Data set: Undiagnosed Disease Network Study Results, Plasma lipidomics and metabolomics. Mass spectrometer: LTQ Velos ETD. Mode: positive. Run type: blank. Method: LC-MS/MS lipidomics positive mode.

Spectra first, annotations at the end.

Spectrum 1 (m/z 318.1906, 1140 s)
{"ms2": {"95.0853": [6, "C7H11+"], "97.0644": [42, "C6H9O+"], "99.0437": [100, "C5H7O2+"], "101.0594": [13, "C5H9O2+"], "109.0649": [5, "C7H9O+"], "111.0441": [4, "C6H7O2+"], "111.0801": [4, "C7H11O+"], "113.0594": [11, "C6H9O2+"], "115.0752": [32, "C6H11O2+"], "123.0804": [9, "C8H11O+ (loss of C7H17NO5)"], "125.0588": [5, "C7H9O2+ (loss of C8H19NO4)"], "141.0908": [9, "C8H13O2+ (loss of C7H15NO4)"], "145.0488": [6, "C6H9O4+ (loss of C9H19NO2)"], "157.0858": [42, "C8H13O3+ (loss of C7H15NO3)"], "169.0856": [7, "C9H13O3+ (loss of C6H15NO3)"], "257.9947": 6, "276.0049": 4}}
Spectrum 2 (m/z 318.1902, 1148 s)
{"ms2": {"95.0849": [5, "C7H11+"], "97.0643": [39, "C6H9O+"], "99.0437": [100, "C5H7O2+"], "101.0594": [17, "C5H9O2+"], "109.0642": [6, "C7H9O+"], "109.1007": [4, "C8H13+"], "111.0439": [5, "C6H7O2+"], "111.0803": [6, "C7H11O+"], "113.0590": [8, "C6H9O2+"], "115.0751": [33, "C6H11O2+"], "123.0804": [8, "C8H11O+ (loss of C7H17NO5)"], "125.0593": [5, "C7H9O2+ (loss of C8H19NO4)"], "141.0905": [8, "C8H13O2+ (loss of C7H15NO4)"], "157.0858": [37, "C8H13O3+ (loss of C7H15NO3)"], "169.0857": [8, "C9H13O3+ (loss of C6H15NO3)"], "203.0914": [4, "C9H15O5+ (loss of C6H13NO)"], "257.9958": 6}}
Spectrum 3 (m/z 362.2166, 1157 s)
{"ms2": {"97.0645": [55, "C6H9O+"], "99.0437": [100, "C5H7O2+"], "101.0594": [38, "C5H9O2+"], "109.1007": [21, "C8H13+"], "111.0804": [25, "C7H11O+"], "113.0593": [42, "C6H9O2+"], "115.0338": 10, "115.0752": [25, "C6H11O2+"], "123.0798": [30, "C8H11O+"], "123.1149": 10, "125.0600": [14, "C7H9O2+"], "131.0695": [23, "C6H11O3+"], "132.1381": 38, "137.0963": [11, "C9H13O+"], "141.0903": [15, "C8H13O2+"], "157.0862": [22, "C8H13O3+"], "183.0647": [11, "C9H11O4+ (loss of C8H21NO3)"], "235.9130": 10, "243.1576": [17, "C13H23O4+ (loss of C4H9NO3)"], "303.2259": 10, "320.8359": 11, "354.7803": 10}}
Spectrum 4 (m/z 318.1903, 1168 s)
{"ms2": {"95.0853": [5, "C7H11+"], "97.0645": [36, "C6H9O+"], "99.0437": [100, "C5H7O2+"], "101.0594": [13, "C5H9O2+"], "109.0646": [7, "C7H9O+"], "109.1007": [4, "C8H13+"], "111.0436": [5, "C6H7O2+"], "111.0799": [4, "C7H11O+"], "113.0595": [9, "C6H9O2+"], "115.0752": [34, "C6H11O2+"], "123.0801": [7, "C8H11O+ (loss of C7H17NO5)"], "137.0958": [5, "C9H13O+ (loss of C6H15NO5)"], "141.0910": [6, "C8H13O2+ (loss of C7H15NO4)"], "145.0492": [5, "C6H9O4+ (loss of C9H19NO2)"], "157.0857": [60, "C8H13O3+ (loss of C7H15NO3)"], "169.0857": [8, "C9H13O3+ (loss of C6H15NO3)"], "203.0908": [7, "C9H15O5+ (loss of C6H13NO)"], "276.0074": 4, "301.1658": 5, "318.1887": [21, "precursor"]}}
Spectrum 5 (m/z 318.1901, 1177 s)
{"ms2": {"95.0850": [5, "C7H11+"], "97.0643": [39, "C6H9O+"], "99.0436": [100, "C5H7O2+"], "101.0594": [12, "C5H9O2+"], "109.0646": [7, "C7H9O+"], "111.0437": [5, "C6H7O2+"], "113.0595": [11, "C6H9O2+"], "115.0751": [33, "C6H11O2+"], "123.0800": [8, "C8H11O+ (loss of C7H17NO5)"], "125.0592": [5, "C7H9O2+ (loss of C8H19NO4)"], "127.0752": [5, "C7H11O2+ (loss of C8H17NO4)"], "137.0955": [4, "C9H13O+ (loss of C6H15NO5)"], "141.0908": [6, "C8H13O2+ (loss of C7H15NO4)"], "145.0500": [4, "C6H9O4+ (loss of C9H19NO2)"], "157.0856": [37, "C8H13O3+ (loss of C7H15NO3)"], "169.0851": [7, "C9H13O3+ (loss of C6H15NO3)"], "199.1327": [4, "C11H19O3+ (loss of C4H9NO3)"], "257.9942": 4, "276.0055": 5}}
Spectrum 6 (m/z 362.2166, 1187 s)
{"ms2": {"97.0644": [76, "C6H9O+"], "99.0435": [100, "C5H7O2+"], "101.0152": 10, "101.0593": [49, "C5H9O2+"], "109.1010": [20, "C8H13+"], "111.0803": [28, "C7H11O+"], "113.0597": [56, "C6H9O2+"], "115.0749": [34, "C6H11O2+"], "122.1548": 11, "123.0800": [43, "C8H11O+"], "131.0700": [16, "C6H11O3+"], "132.1382": 74, "137.0961": [21, "C9H13O+"], "243.1582": [25, "C13H23O4+ (loss of C4H9NO3)"], "280.8862": 12, "304.1262": 10, "343.2746": 13, "344.2209": 19}}
Spectrum 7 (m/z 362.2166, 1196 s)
{"ms2": {"95.0493": [14, "C6H7O+"], "95.0851": [16, "C7H11+"], "97.0643": [66, "C6H9O+"], "99.0436": [100, "C5H7O2+"], "101.0593": [41, "C5H9O2+"], "109.0649": [13, "C7H9O+"], "109.1007": [12, "C8H13+"], "111.0808": [27, "C7H11O+"], "113.0594": [44, "C6H9O2+"], "115.0748": [34, "C6H11O2+"], "123.0801": [34, "C8H11O+"], "123.1161": [17, "C9H15+"], "132.1381": 65, "137.0961": [11, "C9H13O+"], "157.0865": [23, "C8H13O3+"], "181.0906": 8, "187.9543": 10, "243.1577": [21, "C13H23O4+ (loss of C4H9NO3)"], "263.1439": 10, "335.1299": 11, "344.2242": 17}}
Spectrum 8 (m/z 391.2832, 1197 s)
{"ms2": {"93.9306": 4, "95.0845": [7, "C7H11+"], "97.0643": [12, "C6H9O+"], "99.0438": [15, "C5H7O2+"], "100.9903": 5, "101.0594": [6, "C5H9O2+"], "109.1010": [5, "C8H13+"], "113.0591": [12, "C6H9O2+"], "115.0751": [7, "C6H11O2+"], "123.0807": [9, "C8H11O+"], "127.0749": [6, "C7H11O2+"], "131.0699": [7, "C6H11O3+"], "141.9851": 5, "149.0230": [100, "C8H5O3+"], "150.0264": 46, "175.7846": 4, "261.0032": 6, "263.8592": 4, "291.1606": 4, "308.1997": 5, "374.2244": 5, "383.2649": 6}}
Spectrum 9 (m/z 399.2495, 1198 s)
{"ms2": {"98.9837": [5, "H4O4P+"], "101.0957": [10, "C6H13O+"], "143.0102": [13, "C2H8O5P+"], "199.0727": [100, "C6H16O5P+"], "243.0988": [4, "C8H20O6P+ (loss of C10H20O)"], "299.1614": [30, "C12H28O6P+ (loss of C6H12O)"], "381.3143": 4}}
Spectrum 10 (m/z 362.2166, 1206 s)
{"ms2": {"95.0854": [23, "C7H11+"], "97.0643": [75, "C6H9O+"], "99.0437": [100, "C5H7O2+"], "100.9906": 15, "101.0593": [48, "C5H9O2+"], "111.0801": [31, "C7H11O+"], "111.8953": 13, "113.0595": [56, "C6H9O2+"], "115.0750": [44, "C6H11O2+"], "123.0803": [23, "C8H11O+"], "131.0700": [22, "C6H11O3+"], "132.1379": 56, "137.0969": 14, "139.0750": [16, "C8H11O2+"], "151.1130": 17, "157.0859": [26, "C8H13O3+"], "231.2525": 15, "243.1569": 14, "316.2026": 13, "344.1852": 21, "344.2643": 13, "359.0540": 14}}
Spectrum 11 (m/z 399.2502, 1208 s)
{"ms2": {"98.9838": [9, "H4O4P+"], "101.0958": [13, "C6H13O+"], "124.9997": [5, "C2H6O4P+"], "143.0102": [20, "C2H8O5P+"], "199.0727": [100, "C6H16O5P+"], "243.0988": [4, "C8H20O6P+ (loss of C10H20O)"], "267.1200": 6, "299.1615": [20, "C12H28O6P+ (loss of C6H12O)"], "353.3193": 4, "381.3143": 5}}
Spectrum 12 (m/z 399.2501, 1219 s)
{"ms2": {"98.9838": [5, "H4O4P+"], "101.0958": [10, "C6H13O+"], "143.0103": [15, "C2H8O5P+"], "199.0728": [100, "C6H16O5P+"], "243.0989": [5, "C8H20O6P+ (loss of C10H20O)"], "299.1615": [30, "C12H28O6P+ (loss of C6H12O)"]}}
Spectrum 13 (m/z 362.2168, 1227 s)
{"ms2": {"94.0576": 11, "95.0849": [17, "C7H11+"], "97.0644": [84, "C6H9O+"], "99.0436": [100, "C5H7O2+"], "101.0402": 12, "101.0593": [49, "C5H9O2+"], "109.1011": [24, "C8H13+"], "111.0801": [24, "C7H11O+"], "113.0597": [52, "C6H9O2+"], "115.0750": [43, "C6H11O2+"], "121.1018": [27, "C9H13+"], "123.0805": [21, "C8H11O+"], "125.0593": [14, "C7H9O2+"], "132.1378": 73, "133.1426": 13, "147.0260": 13, "176.0740": 13, "203.8022": 12, "230.2464": [19, "C14H32NO+ (loss of C3O6)"], "243.1596": [44, "C13H23O4+ (loss of C4H9NO3)"], "319.1322": 14, "344.1834": [16, "C17H28O7+•"]}}
Spectrum 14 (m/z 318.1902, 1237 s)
{"ms2": {"95.0851": [8, "C7H11+"], "97.0645": [42, "C6H9O+"], "99.0437": [100, "C5H7O2+"], "101.0595": [13, "C5H9O2+"], "109.0644": [6, "C7H9O+"], "109.1007": [7, "C8H13+"], "111.0437": [5, "C6H7O2+"], "111.0805": [5, "C7H11O+"], "113.0596": [7, "C6H9O2+"], "115.0752": [39, "C6H11O2+"], "123.0804": [10, "C8H11O+ (loss of C7H17NO5)"], "141.0910": [9, "C8H13O2+ (loss of C7H15NO4)"], "145.0499": [5, "C6H9O4+ (loss of C9H19NO2)"], "157.0859": [56, "C8H13O3+ (loss of C7H15NO3)"], "169.0846": 6, "199.1320": [5, "C11H19O3+ (loss of C4H9NO3)"], "257.9962": 4, "318.1890": [17, "precursor"]}}
Spectrum 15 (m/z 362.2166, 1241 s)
{"ms2": {"95.0854": [30, "C7H11+"], "97.0645": [63, "C6H9O+"], "98.1211": 13, "99.0436": [100, "C5H7O2+"], "101.0596": [33, "C5H9O2+"], "109.1008": [13, "C8H13+"], "111.0437": [11, "C6H7O2+"], "111.0802": [21, "C7H11O+"], "113.0595": [39, "C6H9O2+"], "115.0752": [31, "C6H11O2+"], "123.0801": [26, "C8H11O+"], "125.0960": [14, "C8H13O+"], "131.0707": [13, "C6H11O3+"], "132.0971": 11, "132.1384": 56, "133.1413": 18, "141.0560": 14, "157.0859": [28, "C8H13O3+"], "181.1215": [11, "C11H17O2+ (loss of C6H15NO5)"], "187.9793": 12, "243.1587": [16, "C13H23O4+ (loss of C4H9NO3)"], "344.2505": 12}}
Spectrum 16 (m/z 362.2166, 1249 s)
{"ms2": {"95.0854": [17, "C7H11+"], "97.0643": [67, "C6H9O+"], "99.0436": [100, "C5H7O2+"], "101.0594": [46, "C5H9O2+"], "111.0797": [23, "C7H11O+"], "113.0594": [44, "C6H9O2+"], "115.0755": [37, "C6H11O2+"], "123.0801": [33, "C8H11O+"], "125.0964": [12, "C8H13O+"], "131.0705": [17, "C6H11O3+"], "132.1384": 68, "133.1415": 15, "141.0902": [17, "C8H13O2+"], "157.0865": [20, "C8H13O3+"], "177.1285": 16, "191.1800": [14, "C14H23+ (loss of C3H9NO7)"], "219.0980": 12, "230.2499": 17, "243.1594": [19, "C13H23O4+ (loss of C4H9NO3)"], "281.1427": 13, "316.0497": 13, "344.1893": 13}}
Spectrum 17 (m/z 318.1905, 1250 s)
{"ms2": {"95.0853": [7, "C7H11+"], "97.0644": [39, "C6H9O+"], "99.0437": [100, "C5H7O2+"], "101.0595": [14, "C5H9O2+"], "109.0649": [5, "C7H9O+"], "111.0441": [4, "C6H7O2+"], "113.0596": [11, "C6H9O2+"], "115.0752": [36, "C6H11O2+"], "123.0803": [9, "C8H11O+ (loss of C7H17NO5)"], "125.0593": [4, "C7H9O2+ (loss of C8H19NO4)"], "127.0749": [5, "C7H11O2+ (loss of C8H17NO4)"], "141.0908": [7, "C8H13O2+ (loss of C7H15NO4)"], "143.0697": [4, "C7H11O3+ (loss of C8H17NO3)"], "145.0490": [5, "C6H9O4+ (loss of C9H19NO2)"], "157.0858": [57, "C8H13O3+ (loss of C7H15NO3)"], "169.0861": [6, "C9H13O3+ (loss of C6H15NO3)"], "203.0910": [5, "C9H15O5+ (loss of C6H13NO)"], "257.9944": 4, "276.0062": 7, "301.1294": 4, "318.1869": [16, "precursor"]}}
Spectrum 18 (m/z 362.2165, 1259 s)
{"ms2": {"97.0644": [74, "C6H9O+"], "99.0437": [100, "C5H7O2+"], "101.0594": [54, "C5H9O2+"], "109.1006": [22, "C8H13+"], "111.0803": [35, "C7H11O+"], "113.0596": [82, "C6H9O2+"], "115.0749": [39, "C6H11O2+"], "123.0800": [51, "C8H11O+"], "125.0596": [20, "C7H9O2+"], "131.0704": [15, "C6H11O3+"], "132.1384": 97, "133.0850": [16, "C6H13O3+"], "133.1418": 15, "157.0856": [41, "C8H13O3+"], "231.2523": 17, "243.1583": [24, "C13H23O4+ (loss of C4H9NO3)"], "250.1184": [15, "C14H18O4+•"], "281.1426": 15, "353.2122": 14}}
Spectrum 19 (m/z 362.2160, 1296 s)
{"ms2": {"95.0851": [25, "C7H11+"], "97.0643": [58, "C6H9O+"], "99.0437": [100, "C5H7O2+"], "101.0594": [34, "C5H9O2+"], "109.1009": [18, "C8H13+"], "111.0799": [27, "C7H11O+"], "113.0596": [55, "C6H9O2+"], "115.0753": [28, "C6H11O2+"], "120.8610": 15, "121.1004": [30, "C9H13+"], "123.0803": [18, "C8H11O+"], "131.0704": [15, "C6H11O3+"], "132.1381": 90, "133.1414": 24, "135.1172": [16, "C10H15+"], "141.0909": [18, "C8H13O2+"], "166.1431": 14, "243.1595": [28, "C13H23O4+ (loss of C4H9NO3)"], "269.3040": 14, "307.8929": 15, "327.7570": 13, "344.1758": 21}}
Spectrum 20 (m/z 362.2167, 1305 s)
{"ms2": {"97.0645": [69, "C6H9O+"], "99.0437": [100, "C5H7O2+"], "101.0593": [53, "C5H9O2+"], "109.0637": [22, "C7H9O+"], "109.1006": [17, "C8H13+"], "111.0800": [22, "C7H11O+"], "113.0596": [64, "C6H9O2+"], "115.0750": [56, "C6H11O2+"], "116.9559": 16, "121.1018": [23, "C9H13+"], "123.0800": [39, "C8H11O+"], "123.1168": [16, "C9H15+"], "132.1382": 97, "133.1418": 20, "135.8732": 18, "141.0905": [18, "C8H13O2+"], "149.1335": 16, "180.0175": 15, "201.0744": 19, "243.1580": [21, "C13H23O4+ (loss of C4H9NO3)"], "330.9170": 16, "344.2571": 16}}
Spectrum 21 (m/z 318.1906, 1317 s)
{"ms2": {"95.0852": [7, "C7H11+"], "97.0644": [44, "C6H9O+"], "99.0437": [100, "C5H7O2+"], "101.0594": [18, "C5H9O2+"], "111.0440": [6, "C6H7O2+"], "113.0591": [9, "C6H9O2+"], "115.0751": [33, "C6H11O2+"], "123.0802": [10, "C8H11O+ (loss of C7H17NO5)"], "125.0596": [5, "C7H9O2+ (loss of C8H19NO4)"], "137.0955": [4, "C9H13O+ (loss of C6H15NO5)"], "141.0910": [8, "C8H13O2+ (loss of C7H15NO4)"], "143.0704": [5, "C7H11O3+ (loss of C8H17NO3)"], "157.0857": [62, "C8H13O3+ (loss of C7H15NO3)"], "169.0859": [9, "C9H13O3+ (loss of C6H15NO3)"], "203.0907": [5, "C9H15O5+ (loss of C6H13NO)"], "257.9962": 8, "276.0067": 7, "283.1181": 4, "300.1964": 5, "301.1268": 4, "318.1864": 17}}
Spectrum 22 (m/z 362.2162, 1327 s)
{"ms2": {"95.0850": [22, "C7H11+"], "97.0643": [64, "C6H9O+"], "99.0435": [67, "C5H7O2+"], "101.0593": [37, "C5H9O2+"], "109.1012": [17, "C8H13+"], "111.0801": [19, "C7H11O+"], "113.0595": [56, "C6H9O2+"], "115.0748": [33, "C6H11O2+"], "121.1004": [16, "C9H13+"], "123.0803": [25, "C8H11O+"], "131.0705": [15, "C6H11O3+"], "132.1380": 100, "133.1413": 21, "141.0904": [19, "C8H13O2+"], "157.0858": [27, "C8H13O3+"], "178.9888": 14, "230.2477": [17, "C14H32NO+ (loss of C3O6)"], "243.1609": [24, "C16H21NO+•"], "319.1307": 16, "334.6514": 12, "344.1840": [13, "C17H28O7+•"]}}
Spectrum 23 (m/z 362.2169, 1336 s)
{"ms2": {"97.0645": [58, "C6H9O+"], "99.0063": 12, "99.0437": [72, "C5H7O2+"], "101.0594": [33, "C5H9O2+"], "109.1011": [21, "C8H13+"], "111.0436": [15, "C6H7O2+"], "111.0806": [21, "C7H11O+"], "113.0598": [63, "C6H9O2+"], "115.0748": [37, "C6H11O2+"], "123.0801": [25, "C8H11O+"], "123.1170": [18, "C9H15+"], "129.0162": 19, "132.1380": 100, "133.1424": 33, "169.0847": [20, "C9H13O3+ (loss of C8H19NO4)"], "224.1838": 14, "243.1605": [26, "C16H21NO+•"], "344.1916": 14, "344.2681": 15}}
Spectrum 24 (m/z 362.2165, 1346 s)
{"ms2": {"97.0644": [67, "C6H9O+"], "99.0437": [88, "C5H7O2+"], "101.0594": [55, "C5H9O2+"], "109.0650": [15, "C7H9O+"], "111.0801": [27, "C7H11O+"], "113.0594": [49, "C6H9O2+"], "115.0749": [31, "C6H11O2+"], "123.0808": [21, "C8H11O+"], "131.0696": [18, "C6H11O3+"], "132.1382": 100, "133.1422": 21, "137.0967": [15, "C9H13O+"], "157.0864": [24, "C8H13O3+"], "169.0853": [17, "C9H13O3+ (loss of C8H19NO4)"], "175.9894": 12, "228.0691": 13, "230.2481": [24, "C14H32NO+ (loss of C3O6)"], "243.1572": 34, "243.8050": 12, "300.1994": 14, "344.1529": 14, "344.1890": 17}}
Spectrum 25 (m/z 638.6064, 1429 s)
{"ms2": {"283.2629": [100, "C18H35O2+"], "311.2941": [100, "C20H39O2+"], "638.6075": [48, "precursor"]}}

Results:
1 (318.1906): Ion formula C15H28NO6+; adduct and structure open.
2 (318.1902): Ion formula C15H28NO6+; adduct and structure open. Estimated probability 0.98.
3 (362.2166): Ion formula C17H32NO7+; adduct and structure open. Estimated probability 0.97.
4 (318.1903): Ion formula C15H28NO6+; adduct and structure open.
5 (318.1901): Ion formula C15H28NO6+; adduct and structure open.
6 (362.2166): Ion formula C17H32NO7+; adduct and structure open.
7 (362.2166): Ion formula C17H32NO7+; adduct and structure open. Estimated probability 0.97.
8 (391.2832): Ion formula C24H39O4+; adduct and structure open. Estimated probability 0.90.
9 (399.2495): [M+H]+ of C18H39O7P. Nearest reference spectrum Tri(butoxyethyl)phosphate, C(COCCCC)OP(=O)(OCCOCCCC)OCCOCCCC; the fit is partial, so an isomer is as likely.
10 (362.2166): Ion formula C17H32NO7+; adduct and structure open.
11 (399.2502): C18H39O7P, [M+H]+: Tri(butoxyethyl)phosphate or an isomer (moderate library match). O(CCCC)CCOP(=O)(OCCOCCCC)OCCOCCCC
12 (399.2501): Level 3: C18H39O7P | [M+H]+ | Tri(butoxyethyl)phosphate or isomer | CCCCOCCOP(=O)(OCCOCCCC)OCCOCCCC
13 (362.2168): Ion formula C17H32NO7+; adduct and structure open.
14 (318.1902): Ion formula C15H28NO6+; adduct and structure open.
15 (362.2166): Ion formula C17H32NO7+; adduct and structure open. Estimated probability 0.97.
16 (362.2166): Ion formula C17H32NO7+; adduct and structure open. Estimated probability 0.97.
17 (318.1905): Ion formula C15H28NO6+; adduct and structure open. Estimated probability 0.99.
18 (362.2165): Ion formula C17H32NO7+; adduct and structure open. Estimated probability 0.97.
19 (362.2160): Ion formula C17H32NO7+; adduct and structure open. Estimated probability 0.97.
20 (362.2167): Ion formula C17H32NO7+; adduct and structure open. Estimated probability 0.97.
21 (318.1906): Ion formula C15H28NO6+; adduct and structure open. Estimated probability 0.99.
22 (362.2162): Ion formula C17H32NO7+; adduct and structure open.
23 (362.2169): Ion formula C17H32NO7+; adduct and structure open.
24 (362.2165): Ion formula C17H32NO7+; adduct and structure open. Estimated probability 0.97.
25 (638.6064): Ion formula C40H80NO4+; adduct and structure open.
